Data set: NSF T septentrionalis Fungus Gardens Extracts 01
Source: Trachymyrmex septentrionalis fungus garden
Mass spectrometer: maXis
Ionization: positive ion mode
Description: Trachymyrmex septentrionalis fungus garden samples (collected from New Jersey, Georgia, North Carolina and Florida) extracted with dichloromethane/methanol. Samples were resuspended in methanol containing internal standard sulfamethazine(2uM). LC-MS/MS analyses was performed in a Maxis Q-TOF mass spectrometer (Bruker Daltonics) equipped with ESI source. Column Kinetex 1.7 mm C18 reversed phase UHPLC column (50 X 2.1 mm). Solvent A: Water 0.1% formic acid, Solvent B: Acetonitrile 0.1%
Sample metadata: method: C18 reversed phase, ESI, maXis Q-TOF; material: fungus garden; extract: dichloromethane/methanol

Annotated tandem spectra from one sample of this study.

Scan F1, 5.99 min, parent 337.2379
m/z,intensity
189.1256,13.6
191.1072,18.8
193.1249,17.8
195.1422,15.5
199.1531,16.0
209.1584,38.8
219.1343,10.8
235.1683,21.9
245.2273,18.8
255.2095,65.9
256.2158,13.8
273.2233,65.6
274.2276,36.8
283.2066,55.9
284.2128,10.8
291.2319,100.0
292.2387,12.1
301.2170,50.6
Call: Peaks explained: 291.2319 C19H31O2+, 283.2066 C20H27O+, 255.2095 C19H27+. C20H33O4+; most likely C20H32O4 as [M+H]+. No structure assigned.

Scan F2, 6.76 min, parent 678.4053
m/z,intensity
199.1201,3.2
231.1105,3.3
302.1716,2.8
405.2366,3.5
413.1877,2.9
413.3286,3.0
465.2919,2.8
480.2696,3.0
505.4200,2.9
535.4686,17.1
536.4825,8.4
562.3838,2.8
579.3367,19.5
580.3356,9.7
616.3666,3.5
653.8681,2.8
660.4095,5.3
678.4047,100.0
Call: C32H57N5NaO9+; most likely C32H57N5O9 as [M+Na]+. No structure assigned. Likely class: Peptidomimetics. Another ion of the same compound would help confirm this.

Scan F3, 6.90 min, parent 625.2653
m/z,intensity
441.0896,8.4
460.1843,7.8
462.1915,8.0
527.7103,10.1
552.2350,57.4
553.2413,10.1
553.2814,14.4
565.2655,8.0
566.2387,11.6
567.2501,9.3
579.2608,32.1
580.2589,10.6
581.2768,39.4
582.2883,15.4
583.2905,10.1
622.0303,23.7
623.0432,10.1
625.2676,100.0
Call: Assigned ions: 581.2768 C34H37N4O5+, 579.2608 C34H35N4O5+, 552.2350 C34H34NO6+. The ion is C35H37N4O7+. Likely class: Tetrapyrroles and derivatives.

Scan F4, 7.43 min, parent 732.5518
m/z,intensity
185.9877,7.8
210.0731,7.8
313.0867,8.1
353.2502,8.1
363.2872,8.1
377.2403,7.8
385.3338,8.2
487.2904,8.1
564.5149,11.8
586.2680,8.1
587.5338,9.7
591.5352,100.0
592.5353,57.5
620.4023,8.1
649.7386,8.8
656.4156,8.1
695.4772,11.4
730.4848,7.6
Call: Peaks explained: 591.5352 C38H71O4+, 564.5149 C39H66NO+. The ion is C40H79NO8P+. Likely class: Glycerophospholipids.

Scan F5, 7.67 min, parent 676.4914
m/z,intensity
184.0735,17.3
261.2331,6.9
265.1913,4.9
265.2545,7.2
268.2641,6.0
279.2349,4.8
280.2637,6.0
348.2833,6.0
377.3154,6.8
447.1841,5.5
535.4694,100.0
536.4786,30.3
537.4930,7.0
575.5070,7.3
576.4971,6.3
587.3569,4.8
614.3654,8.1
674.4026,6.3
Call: The ion is C36H71NO8P+. Likely class: Glycerophospholipids.

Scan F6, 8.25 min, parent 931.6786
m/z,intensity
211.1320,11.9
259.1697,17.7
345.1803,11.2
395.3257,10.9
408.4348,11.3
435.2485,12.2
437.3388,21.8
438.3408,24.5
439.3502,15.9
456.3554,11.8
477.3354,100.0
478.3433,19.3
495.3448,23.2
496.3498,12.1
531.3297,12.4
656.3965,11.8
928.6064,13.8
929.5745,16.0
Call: The ion is C60H92NaO6+. Another ion of the same compound would help confirm this.

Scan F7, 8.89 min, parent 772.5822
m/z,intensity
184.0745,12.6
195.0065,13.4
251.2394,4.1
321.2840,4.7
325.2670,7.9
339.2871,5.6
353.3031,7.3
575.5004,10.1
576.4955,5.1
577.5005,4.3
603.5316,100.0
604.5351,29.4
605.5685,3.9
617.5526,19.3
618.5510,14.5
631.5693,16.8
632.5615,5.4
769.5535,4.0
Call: Assigned ions: 617.5526 C40H73O4+, 603.5316 C39H71O4+, 575.5004 C37H67O4+, 184.0745 C12H10NO+. The ion is C43H83NO8P+. Likely class: Glycerophospholipids.

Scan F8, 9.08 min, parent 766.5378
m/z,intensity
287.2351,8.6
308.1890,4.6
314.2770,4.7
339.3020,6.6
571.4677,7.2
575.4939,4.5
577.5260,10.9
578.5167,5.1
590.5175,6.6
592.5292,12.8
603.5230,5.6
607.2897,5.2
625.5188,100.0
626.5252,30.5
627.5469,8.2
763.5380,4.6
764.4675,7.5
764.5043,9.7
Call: Assigned ions: 626.5252 C37H73NO4P+, 592.5292 C37H70NO4+. Fragments are those of a phosphatidylethanolamine. Mass fits PE 38:5, C43H76NO8P, as [M+H]+.

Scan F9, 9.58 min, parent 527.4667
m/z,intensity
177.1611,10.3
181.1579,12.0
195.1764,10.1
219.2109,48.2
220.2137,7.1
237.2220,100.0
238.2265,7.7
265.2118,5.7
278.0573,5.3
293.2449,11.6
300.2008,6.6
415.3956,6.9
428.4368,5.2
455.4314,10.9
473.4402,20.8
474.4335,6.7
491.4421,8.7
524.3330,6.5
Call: Peaks explained: 237.2220 C16H29O+, 219.2109 C16H27+, 181.1579 C12H21O+. The ion is C32H63O5+.
Ranked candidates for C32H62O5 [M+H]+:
  0.13 16-(16-hydroxyhexadecanoyloxy)hexadecanoic acid, O=C(O)CCCCCCCCCCCCCCCOC(=O)CCCCCCCCCCCCCCCO
  0.87 not listed

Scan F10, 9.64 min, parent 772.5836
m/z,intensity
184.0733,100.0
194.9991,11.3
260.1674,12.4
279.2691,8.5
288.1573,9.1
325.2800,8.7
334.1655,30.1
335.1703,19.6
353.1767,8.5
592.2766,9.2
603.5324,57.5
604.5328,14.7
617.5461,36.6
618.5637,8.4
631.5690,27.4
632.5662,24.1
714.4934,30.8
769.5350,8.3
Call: Peaks explained: 603.5324 C39H71O4+, 184.0733 C5H15NO4P+. The ion is C43H83NO8P+. Likely class: Glycerophospholipids.

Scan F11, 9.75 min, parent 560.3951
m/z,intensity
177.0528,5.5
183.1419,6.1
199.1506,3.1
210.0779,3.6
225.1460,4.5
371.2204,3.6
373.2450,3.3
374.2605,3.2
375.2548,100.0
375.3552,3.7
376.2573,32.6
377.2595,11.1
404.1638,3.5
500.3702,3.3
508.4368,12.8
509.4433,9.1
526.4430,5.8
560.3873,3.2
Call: [M+NH4]+ of TG 30:6, C33H50O6 (rule-based lipid annotation).

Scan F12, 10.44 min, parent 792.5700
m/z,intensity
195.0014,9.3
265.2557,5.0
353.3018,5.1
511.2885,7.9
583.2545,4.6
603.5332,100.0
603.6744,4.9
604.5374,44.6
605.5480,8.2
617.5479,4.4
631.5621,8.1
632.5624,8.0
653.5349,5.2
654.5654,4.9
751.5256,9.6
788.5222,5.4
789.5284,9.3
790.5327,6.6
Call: Fragment formulas: 632.5624 C40H74NO4+, 605.5480 C39H73O4+, 603.5332 C39H71O4+. [M+NH4]+ of PG 36:2, C42H79O10P (rule-based lipid annotation).

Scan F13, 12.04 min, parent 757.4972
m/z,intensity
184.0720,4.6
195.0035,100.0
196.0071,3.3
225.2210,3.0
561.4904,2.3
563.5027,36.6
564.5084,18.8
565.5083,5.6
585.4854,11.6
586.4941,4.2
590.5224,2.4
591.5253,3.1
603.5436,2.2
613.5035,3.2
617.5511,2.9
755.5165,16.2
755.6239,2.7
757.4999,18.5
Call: C39H75NaO10P+; most likely C39H75O10P as [M+Na]+. No structure assigned. Likely class: Glycerophospholipids.

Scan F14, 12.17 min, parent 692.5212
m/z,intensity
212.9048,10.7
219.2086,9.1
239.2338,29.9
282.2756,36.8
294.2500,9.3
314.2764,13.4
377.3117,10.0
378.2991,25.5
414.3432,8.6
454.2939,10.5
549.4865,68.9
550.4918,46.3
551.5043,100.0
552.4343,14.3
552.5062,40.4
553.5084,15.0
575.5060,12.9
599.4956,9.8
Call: Fragment formulas: 551.5043 C35H67O4+, 549.4865 C35H65O4+, 454.2939 C21H45NO7P+, 378.2991 C23H40NO3+. The ion is C37H75NO8P+. Likely class: Glycerophospholipids.
